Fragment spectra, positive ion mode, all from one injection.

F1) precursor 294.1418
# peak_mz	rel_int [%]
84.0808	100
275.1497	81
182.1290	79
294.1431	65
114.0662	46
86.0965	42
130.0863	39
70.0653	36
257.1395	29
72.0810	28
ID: Ion C12H21N3NaO4+, likely [M+Na]+ of C12H21N3O4; structure open. This ion alone may not settle the call. Confidence 0.92. tR 0.7 min.
Fragment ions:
- 70.0653 C4H8N+
- 72.0810 C4H10N+
- 84.0808 C5H10N+
- 86.0965 C5H12N+
- 114.0662 C4H8N3O+
- 130.0863 C6H12NO2+
- 182.1290 C9H16N3O+
- 294.1431 C12H21N3NaO4+ (precursor)

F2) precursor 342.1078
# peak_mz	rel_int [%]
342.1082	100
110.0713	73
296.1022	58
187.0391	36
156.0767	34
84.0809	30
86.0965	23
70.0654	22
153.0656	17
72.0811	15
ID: Ion C17H16N3O5+, likely [M+H]+ of C17H15N3O5; structure open. Confidence 0.73. tR 1.5 min.
Fragment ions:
- 70.0654 C4H8N+
- 84.0809 C5H10N+
- 110.0713 C5H8N3+
- 153.0656 C7H9N2O2+
- 156.0767 C6H10N3O2+
- 187.0391 C11H7O3+
- 296.1022 C16H14N3O3+ (CH2O2 lost)
- 342.1082 C17H16N3O5+ (precursor)

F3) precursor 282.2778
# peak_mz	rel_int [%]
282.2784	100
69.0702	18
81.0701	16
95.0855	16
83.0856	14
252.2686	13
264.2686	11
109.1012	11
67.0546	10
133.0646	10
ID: Ion formula C18H36NO+; adduct and structure open. Confidence 1.00. tR 5.0 min.
Fragment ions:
- 67.0546 C5H7+
- 69.0702 C5H9+
- 81.0701 C6H9+
- 83.0856 C6H11+
- 95.0855 C7H11+
- 109.1012 C8H13+
- 252.2686 C17H34N+ (CH2O lost)
- 264.2686 C18H34N+ (H2O lost)
- 282.2784 C18H36NO+ (precursor)

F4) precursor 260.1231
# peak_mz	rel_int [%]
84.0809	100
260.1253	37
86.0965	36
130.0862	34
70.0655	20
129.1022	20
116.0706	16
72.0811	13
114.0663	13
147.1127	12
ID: Ion C10H18N3O5+, likely [M+H]+ of C10H17N3O5; structure open. Likely class: Carboxylic acids and derivatives. Confidence 0.93. tR 0.4 min.
Fragment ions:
- 70.0655 C4H8N+
- 72.0811 C4H10N+
- 84.0809 C5H10N+
- 86.0965 C5H12N+
- 114.0663 C4H8N3O+
- 116.0706 C5H10NO2+
- 129.1022 C6H13N2O+
- 130.0862 C6H12NO2+
- 147.1127 C6H15N2O2+
- 260.1253 C10H18N3O5+ (precursor)

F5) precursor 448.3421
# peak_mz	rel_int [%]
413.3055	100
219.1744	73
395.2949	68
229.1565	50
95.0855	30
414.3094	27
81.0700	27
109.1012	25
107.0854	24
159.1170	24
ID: Ion formula C27H46NO4+; adduct and structure open. Likely class: Steroids and steroid derivatives. Confidence 0.98. tR 4.2 min.
Fragment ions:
- 81.0700 C6H9+
- 95.0855 C7H11+
- 107.0854 C8H11+
- 109.1012 C8H13+
- 159.1170 C12H15+
- 219.1744 C15H23O+
- 395.2949 C27H39O2+ (2 H2O + NH3 lost)
- 413.3055 C27H41O3+ (H2O + NH3 lost)

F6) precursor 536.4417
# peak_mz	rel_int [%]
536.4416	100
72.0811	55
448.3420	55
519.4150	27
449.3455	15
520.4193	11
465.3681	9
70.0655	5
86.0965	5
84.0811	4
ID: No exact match. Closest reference: a known compound, CC(CCC(=O)NCCCNCCCCN)C1CCC2C3C(O)CC4CC(O)CCC4(C)C3CCC12C ([M+H]+ 520.4473), shifted by +15.9949 (+O). That gives C31H57N3O4 ([M+H]+). The formula is firmer than the structure. tR 2.7 min.
Fragment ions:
- 72.0811 C4H10N+
- 84.0811 C5H10N+
- 448.3420 C27H46NO4+ (C4H12N2 lost)
- 519.4150 C31H55N2O4+ (NH3 lost)
- 536.4416 C31H58N3O4+ (precursor)

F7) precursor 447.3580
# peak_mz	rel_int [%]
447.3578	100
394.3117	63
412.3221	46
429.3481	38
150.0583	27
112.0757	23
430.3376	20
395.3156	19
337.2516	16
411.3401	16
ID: Ion formula C27H47N2O3+; adduct and structure open. Likely class: Steroids and steroid derivatives. Confidence 0.98. tR 3.3 min.
Fragment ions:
- 112.0757 C6H10NO+
- 337.2516 C24H33O+
- 394.3117 C27H40NO+ (2 H2O + NH3 lost)
- 412.3221 C27H42NO2+ (H2O + NH3 lost)
- 429.3481 C27H45N2O2+ (H2O lost)
- 447.3578 C27H47N2O3+ (precursor)

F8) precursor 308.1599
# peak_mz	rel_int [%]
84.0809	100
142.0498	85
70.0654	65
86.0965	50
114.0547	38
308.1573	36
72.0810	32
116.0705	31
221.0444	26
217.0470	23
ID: Ion formula C15H22N3O4+; adduct and structure open. Confidence 0.98. tR 1.8 min.
Fragment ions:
- 70.0654 C4H8N+
- 72.0810 C4H10N+
- 84.0809 C5H10N+
- 86.0965 C5H12N+
- 114.0547 C5H8NO2+
- 116.0705 C5H10NO2+
- 142.0498 C6H8NO3+
- 308.1573 C15H22N3O4+ (precursor)

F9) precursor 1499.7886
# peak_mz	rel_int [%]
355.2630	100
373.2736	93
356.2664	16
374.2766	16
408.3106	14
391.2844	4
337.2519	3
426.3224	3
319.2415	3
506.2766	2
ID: Unknown. tR 3.7 min.

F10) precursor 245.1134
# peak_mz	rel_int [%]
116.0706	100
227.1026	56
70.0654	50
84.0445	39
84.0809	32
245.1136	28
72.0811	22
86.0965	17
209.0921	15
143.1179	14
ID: Ion C10H17N2O5+, likely [M+H]+ of C10H16N2O5; structure open. Likely class: Carboxylic acids and derivatives. Confidence 0.98. tR 0.4 min.
Candidates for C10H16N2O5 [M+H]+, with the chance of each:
- 0.33 Glu-Pro, NC(CCC(=O)O)C(=O)N1CCCC1C(=O)O
- 0.03 gamma-Glutamylproline, NC(CCC(=O)N1CCCC1C(=O)O)C(=O)O
- 0.64 not listed
Fragment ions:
- 70.0654 C4H8N+
- 72.0811 C4H10N+
- 84.0445 C4H6NO+
- 84.0809 C5H10N+
- 86.0965 C5H12N+
- 116.0706 C5H10NO2+
- 143.1179 C7H15N2O+
- 209.0921 C10H13N2O3+ (2 H2O lost)
- 227.1026 C10H15N2O4+ (H2O lost)
- 245.1136 C10H17N2O5+ (precursor)

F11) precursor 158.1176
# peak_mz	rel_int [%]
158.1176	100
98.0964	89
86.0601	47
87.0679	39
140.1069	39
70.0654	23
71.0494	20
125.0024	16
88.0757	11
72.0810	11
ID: Ion C8H16NO2+, likely [M+H]+ of C8H15NO2; structure open. Confidence 0.76. tR 0.8 min.
Fragment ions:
- 70.0654 C4H8N+ (C4H8O2 lost)
- 71.0494 C4H7O+ (C4H9NO lost)
- 72.0810 C4H10N+ (C4H6O2 lost)
- 86.0601 C4H8NO+ (C4H8O lost)
- 88.0757 C4H10NO+ (C4H6O lost)
- 98.0964 C6H12N+ (C2H4O2 lost)
- 140.1069 C8H14NO+ (H2O lost)
- 158.1176 C8H16NO2+ (precursor)

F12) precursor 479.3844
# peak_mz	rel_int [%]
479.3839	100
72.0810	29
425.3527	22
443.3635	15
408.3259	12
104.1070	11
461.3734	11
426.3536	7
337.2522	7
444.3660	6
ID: Level 3: C28H50N2O4 | [M+H]+ | Putrescine-CA or isomer | CC(CCC(=O)NCCCCN)C1CCC2C3C(O)CC4CC(O)CCC4(C)C3CC(O)C12C. tR 3.5 min.
Fragment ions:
- 72.0810 C4H10N+
- 408.3259 C28H42NO+ (H9NO3 lost)
- 425.3527 C28H45N2O+ (3 H2O lost)
- 443.3635 C28H47N2O2+ (2 H2O lost)
- 461.3734 C28H49N2O3+ (H2O lost)
- 479.3839 C28H51N2O4+ (precursor)

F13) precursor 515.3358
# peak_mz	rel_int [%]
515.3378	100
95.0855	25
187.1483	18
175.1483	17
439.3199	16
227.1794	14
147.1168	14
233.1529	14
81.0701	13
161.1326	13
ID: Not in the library, but it fragments like ilexgeninA (CC1CCC2(C(=O)O)CCC3(C)C(=CCC4C5(C)CCC(O)C(C)(C(=O)O)C5CCC43C)C2C1(C)O) offset by +12.0000 = +C. So [M+H]+ of C31H46O6. The link is tentative. tR 4.3 min.
Fragment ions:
- 81.0701 C6H9+
- 95.0855 C7H11+
- 147.1168 C11H15+
- 161.1326 C12H17+
- 175.1483 C13H19+
- 187.1483 C14H19+
- 233.1529 C15H21O2+
- 439.3199 C29H43O3+ (C2H4O3 lost)
- 515.3378 C31H47O6+ (precursor)

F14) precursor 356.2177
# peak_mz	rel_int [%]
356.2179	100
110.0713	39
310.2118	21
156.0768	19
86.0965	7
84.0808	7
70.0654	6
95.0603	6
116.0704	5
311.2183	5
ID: Ion C17H30N3O5+, likely [M+H]+ of C17H29N3O5; structure open. Likely class: Carboxylic acids and derivatives. Confidence 0.84. tR 1.6 min.
Fragment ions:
- 70.0654 C4H8N+
- 84.0808 C5H10N+
- 86.0965 C5H12N+
- 95.0603 C5H7N2+
- 110.0713 C5H8N3+
- 116.0704 C5H10NO2+
- 156.0768 C6H10N3O2+
- 310.2118 C16H28N3O3+ (CH2O2 lost)
- 311.2183 C16H29N3O3+•
- 356.2179 C17H30N3O5+ (precursor)

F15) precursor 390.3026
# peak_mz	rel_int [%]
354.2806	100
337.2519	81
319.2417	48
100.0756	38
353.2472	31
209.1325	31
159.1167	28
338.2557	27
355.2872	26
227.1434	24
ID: Ion formula C24H40NO3+; adduct and structure open. Likely class: Steroids and steroid derivatives. Confidence 1.00. tR 3.4 min.
Candidates, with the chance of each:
- 0.41 CC(CCC(N)=O)C1CCC2C3C(O)CC4CC(O)CCC4(C)C3CC(O)C12C as [M+H-H2O]+
- 0.09 CC(CCC(N)=O)C1CCC2=C3CCC4CC(O)CCC4(C)C3CC(O)C21C as [M+H]+
- 0.50 not listed
Fragment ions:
- 100.0756 C5H10NO+
- 159.1167 C12H15+
- 209.1325 C16H17+
- 319.2417 C24H31+ (H9NO3 lost)
- 337.2519 C24H33O+ (2 H2O + NH3 lost)
- 354.2806 C24H36NO+ (2 H2O lost)
- 355.2872 C24H37NO+•

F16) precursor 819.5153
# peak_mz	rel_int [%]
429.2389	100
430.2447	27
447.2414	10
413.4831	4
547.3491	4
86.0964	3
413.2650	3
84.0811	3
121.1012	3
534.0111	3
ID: Ion formula C48H76KO8+; adduct and structure open. This ion alone may not settle the call. Confidence 0.93. tR 4.7 min.
Fragment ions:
- 429.2389 C24H38KO4+

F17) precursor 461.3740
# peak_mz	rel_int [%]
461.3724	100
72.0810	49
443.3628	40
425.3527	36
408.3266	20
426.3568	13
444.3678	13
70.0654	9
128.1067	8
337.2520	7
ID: Ion formula C28H49N2O3+; adduct and structure open. Likely class: Steroids and steroid derivatives. Confidence 1.00. tR 3.3 min.
Fragment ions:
- 70.0654 C4H8N+
- 72.0810 C4H10N+
- 128.1067 C7H14NO+
- 408.3266 C28H42NO+ (2 H2O + NH3 lost)
- 425.3527 C28H45N2O+ (2 H2O lost)
- 443.3628 C28H47N2O2+ (H2O lost)
- 461.3724 C28H49N2O3+ (precursor)

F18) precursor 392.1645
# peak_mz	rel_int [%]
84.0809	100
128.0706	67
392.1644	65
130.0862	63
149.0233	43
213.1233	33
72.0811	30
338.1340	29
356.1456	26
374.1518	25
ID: Ion C15H26N3O9+, likely [M+H]+ of C15H25N3O9; structure open. Likely class: Carboxylic acids and derivatives. Confidence 0.96. tR 0.3 min.
Fragment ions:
- 72.0811 C4H10N+
- 84.0809 C5H10N+
- 128.0706 C6H10NO2+
- 130.0862 C6H12NO2+
- 149.0233 C8H5O3+
- 213.1233 C10H17N2O3+
- 338.1340 C15H20N3O6+ (3 H2O lost)
- 356.1456 C15H22N3O7+ (2 H2O lost)
- 392.1644 C15H26N3O9+ (precursor)

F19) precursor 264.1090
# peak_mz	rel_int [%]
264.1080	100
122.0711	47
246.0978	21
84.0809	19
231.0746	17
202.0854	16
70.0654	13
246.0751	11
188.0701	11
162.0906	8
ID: Tentative composition C11H14N5O3+. Confidence 0.58. tR 1.2 min.
Fragment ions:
- 70.0654 C4H8N+
- 84.0809 C5H10N+
- 122.0711 C6H8N3+
- 202.0854 C10H10N4O+•
- 231.0746 C10H9N5O2+•
- 246.0751 C11H10N4O3+•
- 246.0978 C11H12N5O2+ (H2O lost)
- 264.1080 C11H14N5O3+ (precursor)

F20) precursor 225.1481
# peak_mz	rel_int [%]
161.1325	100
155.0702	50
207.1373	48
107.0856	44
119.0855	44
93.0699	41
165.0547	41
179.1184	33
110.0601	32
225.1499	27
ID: The ion is best explained as C13H21O3+. tR 1.7 min.
Fragment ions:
- 93.0699 C7H9+
- 107.0856 C8H11+
- 119.0855 C9H11+
- 155.0702 C8H11O3+ (C5H10 lost)
- 161.1325 C12H17+ (CH2O2 + H2O lost)
- 207.1373 C13H19O2+ (H2O lost)
- 225.1499 C13H21O3+ (precursor)

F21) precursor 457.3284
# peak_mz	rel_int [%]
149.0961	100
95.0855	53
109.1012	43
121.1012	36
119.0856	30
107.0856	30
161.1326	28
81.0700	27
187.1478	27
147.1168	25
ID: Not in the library, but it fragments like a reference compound (CC1(C(=O)O)CCC2(C)CCC3(C)C(=C2C1)CC(=O)C1C2(C)CCC(=O)C(C)(C)C2CCC13C) offset by -12.0000 = -C. That gives C29H44O4 ([M+H]+). Treat the relationship as a lead only. tR 4.9 min.
Fragment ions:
- 81.0700 C6H9+
- 95.0855 C7H11+
- 107.0856 C8H11+
- 109.1012 C8H13+
- 119.0856 C9H11+
- 147.1168 C11H15+
- 149.0961 C10H13O+
- 161.1326 C12H17+
- 187.1478 C14H19+

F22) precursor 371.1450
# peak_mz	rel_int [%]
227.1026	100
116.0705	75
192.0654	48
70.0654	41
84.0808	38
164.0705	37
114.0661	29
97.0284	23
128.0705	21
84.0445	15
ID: Ion formula C16H23N2O8+; adduct and structure open. Likely class: Carboxylic acids and derivatives. Confidence 1.00. tR 0.5 min.
Fragment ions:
- 70.0654 C4H8N+
- 84.0445 C4H6NO+
- 84.0808 C5H10N+
- 97.0284 C5H5O2+
- 116.0705 C5H10NO2+
- 128.0705 C6H10NO2+
- 164.0705 C9H10NO2+
- 192.0654 C10H10NO3+
- 227.1026 C10H15N2O4+

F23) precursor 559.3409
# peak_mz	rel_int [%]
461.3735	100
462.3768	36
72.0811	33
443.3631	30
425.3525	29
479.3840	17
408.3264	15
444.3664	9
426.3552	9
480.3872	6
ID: Ion C28H51N2O7S+, likely [M+H]+ of C28H50N2O7S; structure open. Likely class: Steroids and steroid derivatives. Confidence 0.90. tR 3.3 min.
Candidates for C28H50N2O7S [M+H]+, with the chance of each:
- 0.17 CC(CCC(=O)NCCCCN)C1CCC2C3C(O)CC4CC(OS(=O)(=O)O)CCC4(C)C3CC(O)C12C (in silico)
- 0.04 CC(CCC(=O)NCCCCN)C1CCC2C3C(O)CC4CC(O)CCC4(C)C3CC(OS(=O)(=O)O)C12C (in silico)
- 0.03 CC(CCC(=O)NCCCCN)C1CCC2C3C(OS(=O)(=O)O)CC4CC(O)CCC4(C)C3CC(O)C12C (in silico)
- 0.76 not listed
Fragment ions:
- 72.0811 C4H10N+
- 461.3735 C28H49N2O3+ (H2O4S lost)
- 479.3840 C28H51N2O4+ (SO3 lost)

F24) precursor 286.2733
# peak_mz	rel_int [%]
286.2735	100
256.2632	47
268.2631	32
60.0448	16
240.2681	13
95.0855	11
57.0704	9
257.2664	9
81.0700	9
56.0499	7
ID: Ion C17H36NO2+, likely [M+H]+ of C17H35NO2; structure open. Confidence 0.83. tR 5.0 min.
Candidates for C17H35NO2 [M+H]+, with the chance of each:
- 0.15 3-dehydro-15-methylhexadecasphinganine, CC(C)CCCCCCCCCCCC(=O)C(N)CO
- 0.07 2-amino-1-hydroxyheptadecan-3-one, CCCCCCCCCCCCCCC(=O)C(N)CO
- 0.78 not listed
Fragment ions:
- 56.0499 C3H6N+
- 57.0704 C4H9+
- 60.0448 C2H6NO+
- 81.0700 C6H9+
- 95.0855 C7H11+
- 240.2681 C16H34N+ (CH2O2 lost)
- 256.2632 C16H34NO+ (CH2O lost)
- 268.2631 C17H34NO+ (H2O lost)
- 286.2735 C17H36NO2+ (precursor)

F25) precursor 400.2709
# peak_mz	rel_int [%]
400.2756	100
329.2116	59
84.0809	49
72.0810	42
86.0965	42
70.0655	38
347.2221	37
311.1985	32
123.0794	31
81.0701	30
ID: Ion formula C21H38NO6+; adduct and structure open. Confidence 0.91. tR 2.9 min.
Fragment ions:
- 81.0701 C6H9+
- 123.0794 C8H11O+
- 311.1985 C21H27O2+ (H11NO4 lost)
- 329.2116 C21H29O3+ (H9NO3 lost)
- 347.2221 C21H31O4+ (2 H2O + NH3 lost)

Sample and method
Sample origin: Mus musculus
Acquired on: Q Exactive
Study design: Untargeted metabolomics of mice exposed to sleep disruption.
Preparation in this study: C18 reversed-phase UHPLC with Thermo Q Exactive, positive polarity LC-MS/MS.
Treatment: sleep disruption (group not specified)
Method: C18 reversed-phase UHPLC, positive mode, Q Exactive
Strain: C57BL/6N
Study: ONR MouseStudy
Repository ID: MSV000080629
